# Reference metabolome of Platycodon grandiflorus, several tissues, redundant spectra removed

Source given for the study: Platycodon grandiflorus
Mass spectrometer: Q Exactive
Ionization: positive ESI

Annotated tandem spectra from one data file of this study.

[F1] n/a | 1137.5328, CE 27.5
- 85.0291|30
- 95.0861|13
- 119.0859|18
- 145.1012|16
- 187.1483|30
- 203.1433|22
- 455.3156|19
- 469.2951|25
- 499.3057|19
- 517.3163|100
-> C53H85O26+; most likely C53H84O26 as [M+H]+. No structure assigned. Likely class: Prenol lipids.
Peak formulas, by exact mass: 85.0291: C4H5O2+; 95.0861: C7H11+; 119.0859: C9H11+; 145.1012: C11H13+; 187.1483: C14H19+; 203.1433: C14H19O+; 455.3156: C29H43O4+; 469.2951: C29H41O5+; 499.3057: C30H43O6+; 517.3163: C30H45O7+

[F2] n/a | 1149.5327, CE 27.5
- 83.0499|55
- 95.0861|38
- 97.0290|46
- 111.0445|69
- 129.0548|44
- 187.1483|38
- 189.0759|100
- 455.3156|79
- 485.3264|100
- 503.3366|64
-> C54H85O26+; most likely C54H84O26 as [M+H]+. No structure assigned. Likely class: Prenol lipids.
Peak formulas, by exact mass: 83.0499: C5H7O+; 95.0861: C7H11+; 97.0290: C5H5O2+; 111.0445: C6H7O2+; 129.0548: C6H9O3+; 187.1483: C14H19+; 189.0759: C8H13O5+; 455.3156: C29H43O4+; 485.3264: C30H45O5+; 503.3366: C30H47O6+

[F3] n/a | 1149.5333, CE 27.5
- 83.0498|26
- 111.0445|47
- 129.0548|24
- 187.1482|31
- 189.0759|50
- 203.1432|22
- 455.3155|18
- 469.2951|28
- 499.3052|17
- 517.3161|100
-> C54H85O26+; most likely C54H84O26 as [M+H]+. No structure assigned. Likely class: Prenol lipids.
Peak formulas, by exact mass: 83.0498: C5H7O+; 111.0445: C6H7O2+; 129.0548: C6H9O3+; 187.1482: C14H19+; 189.0759: C8H13O5+; 203.1432: C14H19O+; 455.3155: C29H43O4+; 469.2951: C29H41O5+; 499.3052: C30H43O6+; 517.3161: C30H45O7+

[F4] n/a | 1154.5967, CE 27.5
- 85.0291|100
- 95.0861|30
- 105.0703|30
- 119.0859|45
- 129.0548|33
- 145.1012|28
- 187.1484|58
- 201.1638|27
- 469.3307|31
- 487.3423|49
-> C54H92NO25+; most likely C54H88O25 as [M+NH4]+. No structure assigned. Likely class: Prenol lipids.
Peak formulas, by exact mass: 85.0291: C4H5O2+; 95.0861: C7H11+; 105.0703: C8H9+; 119.0859: C9H11+; 129.0548: C6H9O3+; 145.1012: C11H13+; 187.1484: C14H19+; 201.1638: C15H21+; 487.3423: C30H47O5+
